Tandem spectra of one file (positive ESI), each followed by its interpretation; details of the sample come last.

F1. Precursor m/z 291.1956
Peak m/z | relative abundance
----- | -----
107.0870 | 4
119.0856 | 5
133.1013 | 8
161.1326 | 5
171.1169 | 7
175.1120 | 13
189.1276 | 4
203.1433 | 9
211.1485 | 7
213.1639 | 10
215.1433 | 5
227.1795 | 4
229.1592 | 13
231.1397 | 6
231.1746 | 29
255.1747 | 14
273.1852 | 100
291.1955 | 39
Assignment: Ion C18H27O3+, likely [M+H]+ of C18H26O3; structure open. Estimated probability 0.97. Observed at 9.0 min.
Assigned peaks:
- 291.1955 C18H27O3+ precursor
- 273.1852 C18H25O2+ (H2O lost)
- 255.1747 C18H23O+ (2 H2O lost)
- 231.1746 C16H23O+ (C2H4O2 lost)
- 229.1592 C16H21O+ (C2H6O2 lost)
- 227.1795 C17H23+ (CH2O2 + H2O lost)
- 215.1433 C15H19O+ (C3H8O2 lost)
- 213.1639 C16H21+ (C2H6O3 lost)
- 211.1485 C16H19+ (C2H8O3 lost)
- 203.1433 C14H19O+ (C4H8O2 lost)
- 189.1276 C13H17O+ (C5H10O2 lost)
- 175.1120 C12H15O+ (C6H12O2 lost)
- 171.1169 C13H15+ (C5H12O3 lost)
- 161.1326 C12H17+ (C6H10O3 lost)
- 133.1013 C10H13+ (C8H14O3 lost)
- 119.0856 C9H11+ (C9H16O3 lost)

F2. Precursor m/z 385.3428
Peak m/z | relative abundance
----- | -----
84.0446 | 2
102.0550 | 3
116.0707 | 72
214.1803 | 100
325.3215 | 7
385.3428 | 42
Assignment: Ion C22H45N2O3+, likely [M+H]+ of C22H44N2O3; structure open. Likely class: Organonitrogen compounds. Estimated probability 0.99. Observed at 9.0 min.
Assigned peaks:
- 385.3428 C22H45N2O3+ precursor
- 325.3215 C20H41N2O+ (C2H4O2 lost)
- 214.1803 C12H24NO2+ (C10H21NO lost)
- 116.0707 C5H10NO2+

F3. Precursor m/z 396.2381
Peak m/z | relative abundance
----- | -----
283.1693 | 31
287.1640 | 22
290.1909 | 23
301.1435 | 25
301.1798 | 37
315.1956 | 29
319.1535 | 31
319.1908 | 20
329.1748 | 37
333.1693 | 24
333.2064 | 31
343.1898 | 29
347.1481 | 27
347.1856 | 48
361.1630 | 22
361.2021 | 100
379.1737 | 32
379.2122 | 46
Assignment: Ion C21H34NO6+, likely [M+NH4]+ of C21H30O6; structure open. Estimated probability 0.96. Observed at 9.0 min.
Assigned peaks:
- 379.2122 C21H31O6+ (NH3 lost)
- 361.2021 C21H29O5+ (H2O + NH3 lost)
- 347.1856 C20H27O5+ (CH7NO lost)
- 343.1898 C21H27O4+ (2 H2O + NH3 lost)
- 333.2064 C20H29O4+ (CH5NO2 lost)
- 333.1693 C19H25O5+ (C2H9NO lost)
- 329.1748 C20H25O4+ (CH9NO2 lost)
- 319.1908 C19H27O4+ (C2H7NO2 lost)
- 319.1535 C18H23O5+ (C3H11NO lost)
- 315.1956 C20H27O3+ (CH7NO3 lost)
- 301.1798 C19H25O3+ (C2H9NO3 lost)
- 301.1435 C18H21O4+ (C3H13NO2 lost)
- 287.1640 C18H23O3+ (C3H11NO3 lost)
- 283.1693 C19H23O2+ (C2H11NO4 lost)

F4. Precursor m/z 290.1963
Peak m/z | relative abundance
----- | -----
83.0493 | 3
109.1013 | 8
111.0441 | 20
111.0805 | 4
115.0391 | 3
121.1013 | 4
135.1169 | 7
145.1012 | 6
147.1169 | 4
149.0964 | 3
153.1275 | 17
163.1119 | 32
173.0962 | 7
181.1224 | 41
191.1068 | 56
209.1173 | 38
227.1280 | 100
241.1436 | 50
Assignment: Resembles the [M+NH4]+ spectrum of 4-Oxododecanedioic acid (O=C(O)CCCCCCCC(=O)CCC(=O)O, m/z 262.1649); the precursor differs by +C2H4. So [M+NH4]+ of C14H24O5. The link is tentative. Observed at 9.1 min.
Assigned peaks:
- 227.1280 C12H19O4+ (C2H9NO lost)
- 209.1173 C12H17O3+ (C2H11NO2 lost)
- 191.1068 C12H15O2+ (C2H13NO3 lost)
- 181.1224 C11H17O2+ (C3H11NO3 lost)
- 173.0962 C12H13O+ (C2H15NO4 lost)
- 163.1119 C11H15O+ (C3H13NO4 lost)
- 153.1275 C10H17O+ (C4H11NO4 lost)
- 149.0964 C10H13O+ (C4H15NO4 lost)
- 147.1169 C11H15+ (C3H13NO5 lost)
- 145.1012 C11H13+ (C3H15NO5 lost)
- 135.1169 C10H15+ (C4H13NO5 lost)
- 121.1013 C9H13+ (C5H15NO5 lost)
- 111.0805 C7H11O+ (C7H17NO4 lost)
- 111.0441 C6H7O2+ (C8H21NO3 lost)
- 109.1013 C8H13+ (C6H15NO5 lost)
- 83.0493 C5H7O+

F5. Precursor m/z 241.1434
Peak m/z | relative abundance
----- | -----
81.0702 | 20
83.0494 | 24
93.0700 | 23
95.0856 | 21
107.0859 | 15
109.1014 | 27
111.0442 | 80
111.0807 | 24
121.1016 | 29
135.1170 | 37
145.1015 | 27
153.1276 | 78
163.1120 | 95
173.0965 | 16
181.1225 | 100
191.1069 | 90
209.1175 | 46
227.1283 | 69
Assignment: Ion formula C13H21O4+; adduct and structure open. Estimated probability 0.99. Observed at 9.1 min.
Assigned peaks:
- 227.1283 C12H19O4+ (CH2 lost)
- 209.1175 C12H17O3+ (CH4O lost)
- 191.1069 C12H15O2+ (CH6O2 lost)
- 181.1225 C11H17O2+ (C2H4O2 lost)
- 173.0965 C12H13O+ (CH8O3 lost)
- 163.1120 C11H15O+ (C2H6O3 lost)
- 153.1276 C10H17O+ (C3H4O3 lost)
- 145.1015 C11H13+ (C2H8O4 lost)
- 135.1170 C10H15+ (C3H6O4 lost)
- 121.1016 C9H13+ (C4H8O4 lost)
- 111.0807 C7H11O+ (C6H10O3 lost)
- 111.0442 C6H7O2+ (C7H14O2 lost)
- 109.1014 C8H13+ (C5H8O4 lost)
- 107.0859 C8H11+ (C5H10O4 lost)
- 95.0856 C7H11+ (C6H10O4 lost)
- 93.0700 C7H9+ (C6H12O4 lost)
- 83.0494 C5H7O+ (C8H14O3 lost)
- 81.0702 C6H9+ (C7H12O4 lost)

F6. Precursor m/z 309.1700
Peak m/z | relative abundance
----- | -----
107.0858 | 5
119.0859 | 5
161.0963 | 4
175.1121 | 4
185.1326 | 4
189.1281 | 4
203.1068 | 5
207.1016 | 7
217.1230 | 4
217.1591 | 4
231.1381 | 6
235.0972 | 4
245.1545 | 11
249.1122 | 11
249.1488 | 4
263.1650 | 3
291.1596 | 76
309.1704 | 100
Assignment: Ion C17H25O5+, likely [M+H]+ of C17H24O5; structure open. Estimated probability 0.96. Observed at 9.1 min.
Assigned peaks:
- 309.1704 C17H25O5+ precursor
- 291.1596 C17H23O4+ (H2O lost)
- 263.1650 C16H23O3+ (CH2O2 lost)
- 249.1488 C15H21O3+ (C2H4O2 lost)
- 249.1122 C14H17O4+ (C3H8O lost)
- 245.1545 C16H21O2+ (CH2O2 + H2O lost)
- 235.0972 C13H15O4+ (C4H10O lost)
- 231.1381 C15H19O2+ (C2H6O3 lost)
- 217.1591 C15H21O+ (C2H4O4 lost)
- 217.1230 C14H17O2+ (C3H8O3 lost)
- 207.1016 C12H15O3+ (C5H10O2 lost)
- 203.1068 C13H15O2+ (C4H10O3 lost)
- 189.1281 C13H17O+ (C4H8O4 lost)
- 185.1326 C14H17+ (C3H8O5 lost)
- 175.1121 C12H15O+ (C5H10O4 lost)
- 161.0963 C11H13O+ (C6H12O4 lost)
- 119.0859 C9H11+ (C8H14O5 lost)
- 107.0858 C8H11+

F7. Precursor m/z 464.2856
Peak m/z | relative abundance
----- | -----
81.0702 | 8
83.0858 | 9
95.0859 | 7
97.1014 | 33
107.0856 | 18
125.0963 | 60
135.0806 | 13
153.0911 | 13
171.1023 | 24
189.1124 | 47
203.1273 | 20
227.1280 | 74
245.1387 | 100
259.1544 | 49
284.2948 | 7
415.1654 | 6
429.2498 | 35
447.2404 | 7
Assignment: Ion C22H42NO9+, likely [M+NH4]+ of C22H38O9; structure open. Estimated probability 0.97. Observed at 9.1 min.
Assigned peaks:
- 429.2498 C22H37O8+ (H2O + NH3 lost)
- 284.2948 C18H38NO+ (C4H4O8 lost)
- 259.1544 C13H23O5+
- 245.1387 C12H21O5+
- 227.1280 C12H19O4+
- 203.1273 C10H19O4+
- 189.1124 C9H17O4+
- 171.1023 C9H15O3+
- 153.0911 C9H13O2+
- 135.0806 C9H11O+
- 125.0963 C8H13O+
- 107.0856 C8H11+
- 97.1014 C7H13+
- 95.0859 C7H11+
- 83.0858 C6H11+
- 81.0702 C6H9+
Ranked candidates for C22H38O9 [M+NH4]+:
- COC(=O)CCCCCCCC(=O)OCC(O)COC(=O)CCCCCCCC(=O)O (in silico): 0.05
- COC(=O)CCCCCCCC(=O)OC(CO)COC(=O)CCCCCCCC(=O)O (in silico): 0.04
- COC(=O)CCCCCCCC(=O)OCC(CO)OC(=O)CCCCCCCC(=O)O (in silico): 0.04
- not listed: 0.87

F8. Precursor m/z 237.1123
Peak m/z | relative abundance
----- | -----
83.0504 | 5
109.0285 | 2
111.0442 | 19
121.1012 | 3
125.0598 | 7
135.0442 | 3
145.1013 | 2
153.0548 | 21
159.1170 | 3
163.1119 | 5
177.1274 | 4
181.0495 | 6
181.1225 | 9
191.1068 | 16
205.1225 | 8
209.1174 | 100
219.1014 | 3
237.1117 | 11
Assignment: Ion formula C13H17O4+; adduct and structure open. Estimated probability 0.99. Observed at 9.2 min.
Assigned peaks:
- 237.1117 C13H17O4+ precursor
- 209.1174 C12H17O3+ (CO lost)
- 191.1068 C12H15O2+ (CH2O2 lost)
- 181.1225 C11H17O2+ (C2O2 lost)
- 181.0495 C9H9O4+ (C4H8 lost)
- 163.1119 C11H15O+ (C2H2O3 lost)
- 153.0548 C8H9O3+ (C5H8O lost)
- 125.0598 C7H9O2+ (C6H8O2 lost)
- 111.0442 C6H7O2+ (C7H10O2 lost)

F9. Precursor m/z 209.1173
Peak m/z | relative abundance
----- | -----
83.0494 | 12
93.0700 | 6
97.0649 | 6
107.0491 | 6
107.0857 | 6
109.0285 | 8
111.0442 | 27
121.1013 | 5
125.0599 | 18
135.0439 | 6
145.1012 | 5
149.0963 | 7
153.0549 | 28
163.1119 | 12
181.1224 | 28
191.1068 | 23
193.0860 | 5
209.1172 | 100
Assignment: Ion formula C12H17O3+; adduct and structure open. Estimated probability 1.00. Possibly an in-source product of F8. Observed at 9.2 min.
Assigned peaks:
- 209.1172 C12H17O3+ precursor
- 193.0860 C11H13O3+ (CH4 lost)
- 191.1068 C12H15O2+ (H2O lost)
- 181.1224 C11H17O2+ (CO lost)
- 163.1119 C11H15O+ (CH2O2 lost)
- 153.0549 C8H9O3+ (C4H8 lost)
- 149.0963 C10H13O+ (C2H4O2 lost)
- 145.1012 C11H13+ (CH2O2 + H2O lost)
- 135.0439 C8H7O2+ (C4H10O lost)
- 125.0599 C7H9O2+ (C5H8O lost)
- 121.1013 C9H13+ (C3H4O3 lost)
- 111.0442 C6H7O2+ (C6H10O lost)
- 109.0285 C6H5O2+ (C6H12O lost)
- 107.0857 C8H11+ (C4H6O3 lost)
- 107.0491 C7H7O+ (C5H10O2 lost)
- 97.0649 C6H9O+ (C6H8O2 lost)
- 93.0700 C7H9+ (C5H8O3 lost)
- 83.0494 C5H7O+ (C7H10O2 lost)

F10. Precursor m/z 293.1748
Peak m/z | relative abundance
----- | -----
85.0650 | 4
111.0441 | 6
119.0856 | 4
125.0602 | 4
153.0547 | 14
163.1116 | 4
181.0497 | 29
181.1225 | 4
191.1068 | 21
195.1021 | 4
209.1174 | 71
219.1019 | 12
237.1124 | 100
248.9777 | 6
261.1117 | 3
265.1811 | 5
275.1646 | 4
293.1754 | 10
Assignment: Ion formula C17H25O4+; adduct and structure open. Estimated probability 0.99. Observed at 9.2 min.
Assigned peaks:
- 293.1754 C17H25O4+ precursor
- 265.1811 C16H25O3+ (CO lost)
- 237.1124 C13H17O4+ (C4H8 lost)
- 219.1019 C13H15O3+ (C4H10O lost)
- 209.1174 C12H17O3+ (C5H8O lost)
- 195.1021 C11H15O3+ (C6H10O lost)
- 191.1068 C12H15O2+ (C5H10O2 lost)
- 181.1225 C11H17O2+ (C6H8O2 lost)
- 181.0497 C9H9O4+ (C8H16 lost)
- 163.1116 C11H15O+ (C6H10O3 lost)
- 153.0547 C8H9O3+ (C9H16O lost)
- 111.0441 C6H7O2+ (C11H18O2 lost)
- 85.0650 C5H9O+

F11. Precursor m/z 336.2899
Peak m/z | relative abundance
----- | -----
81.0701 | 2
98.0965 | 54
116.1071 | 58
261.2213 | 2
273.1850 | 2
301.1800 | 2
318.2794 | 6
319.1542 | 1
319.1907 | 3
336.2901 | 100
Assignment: Ion C21H38NO2+, likely [M+H]+ of C21H37NO2; structure open. Estimated probability 0.98. Observed at 9.2 min.
Assigned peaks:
- 336.2901 C21H38NO2+ precursor
- 318.2794 C21H36NO+ (H2O lost)
- 116.1071 C6H14NO+
- 98.0965 C6H12N+

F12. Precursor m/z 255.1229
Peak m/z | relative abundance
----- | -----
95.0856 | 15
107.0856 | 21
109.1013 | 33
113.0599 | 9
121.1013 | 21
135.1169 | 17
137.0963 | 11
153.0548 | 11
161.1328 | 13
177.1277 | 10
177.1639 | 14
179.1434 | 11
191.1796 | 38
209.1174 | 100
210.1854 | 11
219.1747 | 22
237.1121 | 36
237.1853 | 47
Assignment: Ion C13H19O5+, likely [M+H]+ of C13H18O5; structure open. Estimated probability 0.98. Observed at 9.2 min.
Assigned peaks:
- 237.1121 C13H17O4+ (H2O lost)
- 209.1174 C12H17O3+ (CH2O2 lost)
- 177.1277 C12H17O+ (CH2O4 lost)
- 153.0548 C8H9O3+ (C5H10O2 lost)
- 137.0963 C9H13O+ (C4H6O4 lost)
- 135.1169 C10H15+ (C3H4O5 lost)
- 121.1013 C9H13+ (C4H6O5 lost)
- 113.0599 C6H9O2+ (C7H10O3 lost)
- 109.1013 C8H13+ (C5H6O5 lost)
- 107.0856 C8H11+ (C5H8O5 lost)
- 95.0856 C7H11+ (C6H8O5 lost)

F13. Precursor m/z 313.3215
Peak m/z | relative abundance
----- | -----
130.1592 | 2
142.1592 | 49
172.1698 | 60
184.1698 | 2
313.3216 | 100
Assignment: Ion C19H41N2O+, likely [M+H]+ of C19H40N2O; structure open. Likely class: Carboxylic acids and derivatives. Estimated probability 1.00. Observed at 9.2 min.
Assigned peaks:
- 313.3216 C19H41N2O+ precursor
- 172.1698 C10H22NO+ (C9H19N lost)
- 142.1592 C9H20N+ (C10H21NO lost)
Ranked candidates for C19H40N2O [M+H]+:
- CCCCCCCCNCCC(=O)NCCCCCCCC (in silico): 0.10
- not listed: 0.90

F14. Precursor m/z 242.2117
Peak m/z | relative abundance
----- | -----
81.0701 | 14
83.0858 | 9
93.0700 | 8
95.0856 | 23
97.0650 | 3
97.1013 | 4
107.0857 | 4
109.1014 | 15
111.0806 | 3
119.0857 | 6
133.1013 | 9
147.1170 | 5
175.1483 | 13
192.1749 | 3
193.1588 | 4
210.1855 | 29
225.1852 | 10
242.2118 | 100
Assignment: Ion formula C14H28NO2+; adduct and structure open. Estimated probability 1.00. Observed at 9.2 min.
Assigned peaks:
- 242.2118 C14H28NO2+ precursor
- 225.1852 C14H25O2+ (NH3 lost)
- 210.1855 C13H24NO+ (CH4O lost)
- 193.1588 C13H21O+ (CH7NO lost)
- 192.1749 C13H22N+ (CH6O2 lost)
- 175.1483 C13H19+ (CH9NO2 lost)
- 147.1170 C11H15+ (C3H13NO2 lost)
- 133.1013 C10H13+ (C4H15NO2 lost)
- 119.0857 C9H11+ (C5H17NO2 lost)
- 111.0806 C7H11O+ (C7H17NO lost)
- 109.1014 C8H13+ (C6H15NO2 lost)
- 107.0857 C8H11+ (C6H17NO2 lost)
- 97.1013 C7H13+ (C7H15NO2 lost)
- 97.0650 C6H9O+ (C8H19NO lost)
- 95.0856 C7H11+ (C7H17NO2 lost)
- 93.0700 C7H9+ (C7H19NO2 lost)
- 83.0858 C6H11+ (C8H17NO2 lost)
- 81.0701 C6H9+ (C8H19NO2 lost)

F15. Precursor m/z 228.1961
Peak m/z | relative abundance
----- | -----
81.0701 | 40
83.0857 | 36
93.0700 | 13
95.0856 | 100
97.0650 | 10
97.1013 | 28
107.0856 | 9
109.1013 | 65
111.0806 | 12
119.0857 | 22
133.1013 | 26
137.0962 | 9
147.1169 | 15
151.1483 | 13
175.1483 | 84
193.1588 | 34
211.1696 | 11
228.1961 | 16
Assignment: Ion formula C13H26NO2+; adduct and structure open. Likely class: Fatty Acyls. Estimated probability 1.00. Observed at 9.2 min.
Assigned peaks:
- 228.1961 C13H26NO2+ precursor
- 211.1696 C13H23O2+ (NH3 lost)
- 193.1588 C13H21O+ (H2O + NH3 lost)
- 175.1483 C13H19+ (2 H2O + NH3 lost)
- 151.1483 C11H19+ (C2H7NO2 lost)
- 147.1169 C11H15+ (C2H11NO2 lost)
- 133.1013 C10H13+ (C3H13NO2 lost)
- 119.0857 C9H11+ (C4H15NO2 lost)
- 111.0806 C7H11O+ (C6H15NO lost)
- 109.1013 C8H13+ (C5H13NO2 lost)
- 107.0856 C8H11+ (C5H15NO2 lost)
- 97.1013 C7H13+ (C6H13NO2 lost)
- 97.0650 C6H9O+ (C7H17NO lost)
- 95.0856 C7H11+ (C6H15NO2 lost)
- 93.0700 C7H9+ (C6H17NO2 lost)
- 83.0857 C6H11+ (C7H15NO2 lost)
- 81.0701 C6H9+ (C7H17NO2 lost)

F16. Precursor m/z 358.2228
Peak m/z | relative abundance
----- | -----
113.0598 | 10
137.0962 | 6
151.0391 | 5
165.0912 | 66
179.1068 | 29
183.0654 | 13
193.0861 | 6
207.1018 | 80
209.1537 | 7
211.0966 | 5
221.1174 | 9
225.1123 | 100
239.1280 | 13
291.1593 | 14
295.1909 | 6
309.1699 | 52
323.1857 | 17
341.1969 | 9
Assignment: Ion C18H32NO6+, likely [M+NH4]+ of C18H28O6; structure open. Estimated probability 0.99. Observed at 9.3 min.
Assigned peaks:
- 341.1969 C18H29O6+ (NH3 lost)
- 323.1857 C18H27O5+ (H2O + NH3 lost)
- 309.1699 C17H25O5+ (CH7NO lost)
- 295.1909 C17H27O4+ (CH5NO2 lost)
- 291.1593 C17H23O4+ (CH9NO2 lost)
- 239.1280 C13H19O4+ (C5H13NO2 lost)
- 225.1123 C12H17O4+ (C6H15NO2 lost)
- 211.0966 C11H15O4+ (C7H17NO2 lost)
- 209.1537 C13H21O2+ (C5H11NO4 lost)
- 193.0861 C11H13O3+ (C7H19NO3 lost)
- 183.0654 C9H11O4+ (C9H21NO2 lost)
- 179.1068 C11H15O2+ (C7H17NO4 lost)
- 165.0912 C10H13O2+ (C8H19NO4 lost)
- 151.0391 C8H7O3+
- 137.0962 C9H13O+
- 113.0598 C6H9O2+

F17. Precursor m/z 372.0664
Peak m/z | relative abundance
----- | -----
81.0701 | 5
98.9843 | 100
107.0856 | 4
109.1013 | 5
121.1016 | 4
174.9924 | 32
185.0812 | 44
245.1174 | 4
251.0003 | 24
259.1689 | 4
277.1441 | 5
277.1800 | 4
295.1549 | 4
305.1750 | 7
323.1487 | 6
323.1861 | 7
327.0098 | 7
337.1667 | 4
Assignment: Not annotated. Observed at 9.3 min.

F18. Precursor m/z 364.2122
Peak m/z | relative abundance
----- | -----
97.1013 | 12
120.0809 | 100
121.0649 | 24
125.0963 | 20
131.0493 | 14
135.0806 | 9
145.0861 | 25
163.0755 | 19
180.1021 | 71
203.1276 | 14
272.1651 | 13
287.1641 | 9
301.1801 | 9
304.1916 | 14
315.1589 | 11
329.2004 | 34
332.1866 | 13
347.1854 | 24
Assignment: Ion C20H30NO5+, likely [M+H]+ of C20H29NO5; structure open. Likely class: Carboxylic acids and derivatives. Estimated probability 0.99. Observed at 9.3 min.
Assigned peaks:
- 347.1854 C20H27O5+ (NH3 lost)
- 332.1866 C19H26NO4+ (CH4O lost)
- 315.1589 C19H23O4+ (CH7NO lost)
- 304.1916 C18H26NO3+ (C2H4O2 lost)
- 301.1801 C19H25O3+ (CH5NO2 lost)
- 287.1641 C18H23O3+ (C2H7NO2 lost)
- 272.1651 C17H22NO2+ (C3H8O3 lost)
- 203.1276 C10H19O4+ (C10H11NO lost)
- 180.1021 C10H14NO2+ (C10H16O3 lost)
- 163.0755 C10H11O2+
- 145.0861 C7H13O3+
- 135.0806 C9H11O+
- 131.0493 C9H7O+
- 125.0963 C8H13O+
- 121.0649 C8H9O+
- 120.0809 C8H10N+
- 97.1013 C7H13+

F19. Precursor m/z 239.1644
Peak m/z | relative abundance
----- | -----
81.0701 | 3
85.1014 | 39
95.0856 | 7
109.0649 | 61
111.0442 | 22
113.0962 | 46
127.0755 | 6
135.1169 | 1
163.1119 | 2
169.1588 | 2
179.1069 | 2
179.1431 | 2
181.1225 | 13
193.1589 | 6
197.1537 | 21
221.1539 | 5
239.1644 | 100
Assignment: Ion formula C14H23O3+; adduct and structure open. Estimated probability 1.00. Observed at 9.4 min.
Assigned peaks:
- 239.1644 C14H23O3+ precursor
- 221.1539 C14H21O2+ (H2O lost)
- 197.1537 C12H21O2+ (C2H2O lost)
- 193.1589 C13H21O+ (CH2O2 lost)
- 181.1225 C11H17O2+ (C3H6O lost)
- 127.0755 C7H11O2+ (C7H12O lost)
- 113.0962 C7H13O+ (C7H10O2 lost)
- 111.0442 C6H7O2+ (C8H16O lost)
- 109.0649 C7H9O+ (C7H14O2 lost)
- 95.0856 C7H11+ (C7H12O3 lost)
- 85.1014 C6H13+ (C8H10O3 lost)
- 81.0701 C6H9+ (C8H14O3 lost)

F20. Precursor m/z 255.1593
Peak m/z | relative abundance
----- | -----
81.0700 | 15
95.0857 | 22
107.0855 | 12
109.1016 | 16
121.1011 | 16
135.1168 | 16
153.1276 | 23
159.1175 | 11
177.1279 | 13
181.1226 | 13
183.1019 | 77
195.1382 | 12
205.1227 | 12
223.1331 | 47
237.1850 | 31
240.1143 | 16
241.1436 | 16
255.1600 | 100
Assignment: Ion formula C14H23O4+; adduct and structure open. Estimated probability 0.97. Observed at 9.4 min.
Assigned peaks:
- 255.1600 C14H23O4+ precursor
- 241.1436 C13H21O4+ (CH2 lost)
- 223.1331 C13H19O3+ (CH4O lost)
- 205.1227 C13H17O2+ (CH6O2 lost)
- 195.1382 C12H19O2+ (C2H4O2 lost)
- 183.1019 C10H15O3+ (C4H8O lost)
- 181.1226 C11H17O2+ (C3H6O2 lost)
- 177.1279 C12H17O+ (C2H6O3 lost)
- 159.1175 C12H15+ (C2H8O4 lost)
- 153.1276 C10H17O+ (C4H6O3 lost)
- 135.1168 C10H15+ (C4H8O4 lost)
- 121.1011 C9H13+ (C5H10O4 lost)
- 109.1016 C8H13+ (C6H10O4 lost)
- 107.0855 C8H11+ (C6H12O4 lost)
- 95.0857 C7H11+ (C7H12O4 lost)
- 81.0700 C6H9+ (C8H14O4 lost)

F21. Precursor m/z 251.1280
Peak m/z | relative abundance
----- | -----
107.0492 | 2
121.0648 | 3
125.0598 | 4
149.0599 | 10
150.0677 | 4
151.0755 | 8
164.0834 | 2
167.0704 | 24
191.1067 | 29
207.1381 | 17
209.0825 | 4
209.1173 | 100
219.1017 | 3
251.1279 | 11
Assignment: Ion formula C14H19O4+; adduct and structure open. Estimated probability 1.00. Observed at 9.4 min.
Assigned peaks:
- 251.1279 C14H19O4+ precursor
- 209.1173 C12H17O3+ (C2H2O lost)
- 207.1381 C13H19O2+ (CO2 lost)
- 191.1067 C12H15O2+ (C2H4O2 lost)
- 167.0704 C9H11O3+ (C5H8O lost)
- 151.0755 C9H11O2+ (C5H8O2 lost)
- 149.0599 C9H9O2+ (C5H10O2 lost)
- 125.0598 C7H9O2+ (C7H10O2 lost)

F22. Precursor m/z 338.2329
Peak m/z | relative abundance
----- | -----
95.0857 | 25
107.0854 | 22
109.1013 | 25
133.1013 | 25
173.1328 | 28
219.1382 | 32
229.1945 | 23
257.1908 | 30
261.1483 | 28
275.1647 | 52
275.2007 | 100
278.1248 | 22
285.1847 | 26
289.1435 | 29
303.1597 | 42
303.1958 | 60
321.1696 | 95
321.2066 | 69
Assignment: Ion C19H32NO4+, likely [M+NH4]+ of C19H28O4; structure open. Estimated probability 0.96. Observed at 9.4 min.
Assigned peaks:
- 321.2066 C19H29O4+ (NH3 lost)
- 303.1958 C19H27O3+ (H2O + NH3 lost)
- 285.1847 C19H25O2+ (2 H2O + NH3 lost)
- 275.2007 C18H27O2+ (CH5NO2 lost)
- 275.1647 C17H23O3+ (C2H9NO lost)
- 261.1483 C16H21O3+ (C3H11NO lost)
- 257.1908 C18H25O+ (CH7NO3 lost)
- 229.1945 C17H25+ (C2H7NO4 lost)
- 219.1382 C14H19O2+ (C5H13NO2 lost)
- 173.1328 C13H17+ (C6H15NO4 lost)
- 133.1013 C10H13+
- 109.1013 C8H13+
- 107.0854 C8H11+
- 95.0857 C7H11+

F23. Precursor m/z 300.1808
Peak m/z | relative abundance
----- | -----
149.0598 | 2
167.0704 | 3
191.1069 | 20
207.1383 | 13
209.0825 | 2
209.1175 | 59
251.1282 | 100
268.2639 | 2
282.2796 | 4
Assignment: Ion C15H26NO5+, likely [M+NH4]+ of C15H22O5; structure open. Likely class: Benzene and substituted derivatives. Estimated probability 0.99. Observed at 9.4 min.
Assigned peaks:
- 251.1282 C14H19O4+ (CH7NO lost)
- 209.1175 C12H17O3+ (C3H9NO2 lost)
- 207.1383 C13H19O2+ (C2H7NO3 lost)
- 191.1069 C12H15O2+ (C3H11NO3 lost)
Ranked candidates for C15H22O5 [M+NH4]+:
- COCc1cc(OC)c(OC)cc1C(C)(C)CC(=O)O: 0.14
- CCCCCc1cc(C(=O)OC)c(CCC(=O)OC)o1: 0.04
- not listed: 0.82

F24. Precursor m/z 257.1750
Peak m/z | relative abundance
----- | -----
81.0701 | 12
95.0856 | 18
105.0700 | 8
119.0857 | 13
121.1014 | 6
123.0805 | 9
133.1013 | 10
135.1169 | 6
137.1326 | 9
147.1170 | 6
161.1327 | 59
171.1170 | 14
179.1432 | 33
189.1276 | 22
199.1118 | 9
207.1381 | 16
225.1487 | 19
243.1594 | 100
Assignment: Ion formula C14H25O4+; adduct and structure open. Estimated probability 1.00. Observed at 9.5 min.
Assigned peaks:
- 243.1594 C13H23O4+ (CH2 lost)
- 225.1487 C13H21O3+ (CH4O lost)
- 207.1381 C13H19O2+ (CH6O2 lost)
- 189.1276 C13H17O+ (CH8O3 lost)
- 179.1432 C12H19O+ (C2H6O3 lost)
- 171.1170 C13H15+ (CH10O4 lost)
- 161.1327 C12H17+ (C2H8O4 lost)
- 147.1170 C11H15+ (C3H10O4 lost)
- 137.1326 C10H17+ (C4H8O4 lost)
- 135.1169 C10H15+ (C4H10O4 lost)
- 133.1013 C10H13+ (C4H12O4 lost)
- 123.0805 C8H11O+ (C6H14O3 lost)
- 121.1014 C9H13+ (C5H12O4 lost)
- 119.0857 C9H11+ (C5H14O4 lost)
- 105.0700 C8H9+ (C6H16O4 lost)
- 95.0856 C7H11+ (C7H14O4 lost)
- 81.0701 C6H9+ (C8H16O4 lost)

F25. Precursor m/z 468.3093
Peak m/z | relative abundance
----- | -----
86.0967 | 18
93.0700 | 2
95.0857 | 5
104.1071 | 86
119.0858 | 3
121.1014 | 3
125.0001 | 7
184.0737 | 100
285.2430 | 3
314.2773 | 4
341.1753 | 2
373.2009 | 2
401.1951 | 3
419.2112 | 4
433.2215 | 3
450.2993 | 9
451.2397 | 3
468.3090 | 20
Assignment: lysophosphatidylcholine; LPC 14:0; C22H46NO7P; [M+H]+. Observed at 9.5 min.
Assigned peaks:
- 468.3090 C22H47NO7P+ precursor
- 450.2993 C22H45NO6P+ (H2O lost)
- 184.0737 C5H15NO4P+
- 125.0001 C2H6O4P+
- 104.1071 C5H14NO+
- 95.0857 C7H11+
- 86.0967 C5H12N+

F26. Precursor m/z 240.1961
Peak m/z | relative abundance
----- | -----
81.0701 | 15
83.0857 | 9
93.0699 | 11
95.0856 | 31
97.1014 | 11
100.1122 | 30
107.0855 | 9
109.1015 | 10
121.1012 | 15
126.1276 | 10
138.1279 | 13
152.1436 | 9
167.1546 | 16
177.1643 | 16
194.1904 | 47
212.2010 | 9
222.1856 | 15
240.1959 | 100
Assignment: Ion formula C14H26NO2+; adduct and structure open. Estimated probability 0.97. Observed at 9.5 min.
Assigned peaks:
- 240.1959 C14H26NO2+ precursor
- 222.1856 C14H24NO+ (H2O lost)
- 212.2010 C13H26NO+ (CO lost)
- 194.1904 C13H24N+ (CH2O2 lost)
- 177.1643 C13H21+ (CH5NO2 lost)
- 152.1436 C10H18N+ (C4H8O2 lost)
- 138.1279 C9H16N+ (C5H10O2 lost)
- 126.1276 C8H16N+ (C6H10O2 lost)
- 121.1012 C9H13+ (C5H13NO2 lost)
- 109.1015 C8H13+ (C6H13NO2 lost)
- 107.0855 C8H11+ (C6H15NO2 lost)
- 100.1122 C6H14N+ (C8H12O2 lost)
- 97.1014 C7H13+ (C7H13NO2 lost)
- 95.0856 C7H11+ (C7H15NO2 lost)
- 93.0699 C7H9+ (C7H17NO2 lost)
- 83.0857 C6H11+ (C8H15NO2 lost)
- 81.0701 C6H9+ (C8H17NO2 lost)

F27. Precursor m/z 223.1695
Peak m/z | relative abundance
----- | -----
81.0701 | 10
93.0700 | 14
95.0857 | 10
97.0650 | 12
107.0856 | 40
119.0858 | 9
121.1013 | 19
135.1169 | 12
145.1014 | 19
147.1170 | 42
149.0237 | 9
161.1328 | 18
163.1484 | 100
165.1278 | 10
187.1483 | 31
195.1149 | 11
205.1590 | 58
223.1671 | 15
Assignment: Ion formula C14H23O2+; adduct and structure open. Estimated probability 1.00. Observed at 9.5 min.
Assigned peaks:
- 223.1671 C14H23O2+ precursor
- 205.1590 C14H21O+ (H2O lost)
- 187.1483 C14H19+ (2 H2O lost)
- 165.1278 C11H17O+ (C3H6O lost)
- 163.1484 C12H19+ (C2H4O2 lost)
- 161.1328 C12H17+ (C2H6O2 lost)
- 147.1170 C11H15+ (C3H8O2 lost)
- 145.1014 C11H13+ (C3H10O2 lost)
- 135.1169 C10H15+ (C4H8O2 lost)
- 121.1013 C9H13+ (C5H10O2 lost)
- 119.0858 C9H11+ (C5H12O2 lost)
- 107.0856 C8H11+ (C6H12O2 lost)
- 97.0650 C6H9O+ (C8H14O lost)
- 95.0857 C7H11+ (C7H12O2 lost)
- 93.0700 C7H9+ (C7H14O2 lost)
- 81.0701 C6H9+ (C8H14O2 lost)

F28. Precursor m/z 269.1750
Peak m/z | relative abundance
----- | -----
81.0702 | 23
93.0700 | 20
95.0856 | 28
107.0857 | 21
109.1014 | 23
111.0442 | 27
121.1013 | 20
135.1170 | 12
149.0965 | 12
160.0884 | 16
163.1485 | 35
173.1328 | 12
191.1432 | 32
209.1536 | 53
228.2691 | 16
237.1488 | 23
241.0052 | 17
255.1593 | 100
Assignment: Ion C15H25O4+, likely [M+H]+ of C15H24O4; structure open. Estimated probability 0.92. Observed at 9.5 min.
Assigned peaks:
- 255.1593 C14H23O4+ (CH2 lost)
- 237.1488 C14H21O3+ (CH4O lost)
- 209.1536 C13H21O2+ (C2H4O2 lost)
- 191.1432 C13H19O+ (C2H6O3 lost)
- 173.1328 C13H17+ (C2H8O4 lost)
- 163.1485 C12H19+ (C3H6O4 lost)
- 149.0965 C10H13O+ (C5H12O3 lost)
- 135.1170 C10H15+ (C5H10O4 lost)
- 121.1013 C9H13+ (C6H12O4 lost)
- 111.0442 C6H7O2+ (C9H18O2 lost)
- 109.1014 C8H13+ (C7H12O4 lost)
- 107.0857 C8H11+ (C7H14O4 lost)
- 95.0856 C7H11+ (C8H14O4 lost)
- 93.0700 C7H9+ (C8H16O4 lost)
- 81.0702 C6H9+ (C9H16O4 lost)

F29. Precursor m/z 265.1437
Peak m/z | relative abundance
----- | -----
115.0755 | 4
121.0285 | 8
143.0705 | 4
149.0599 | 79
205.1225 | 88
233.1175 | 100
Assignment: Ion formula C15H21O4+; adduct and structure open. Likely class: Organooxygen compounds. Estimated probability 1.00. Observed at 9.6 min.
Assigned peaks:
- 233.1175 C14H17O3+ (CH4O lost)
- 205.1225 C13H17O2+ (C2H4O2 lost)
- 149.0599 C9H9O2+ (C6H12O2 lost)
- 121.0285 C7H5O2+ (C8H16O2 lost)

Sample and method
Source given for the study: Ocean Environmental Samples
Mass spectrometer: Q Exactive
Study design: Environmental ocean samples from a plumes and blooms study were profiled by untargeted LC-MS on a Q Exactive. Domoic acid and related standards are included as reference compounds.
Method: Q Exactive LC-MS
Study: 220420 PlumesBlooms EnvMetabOrbi
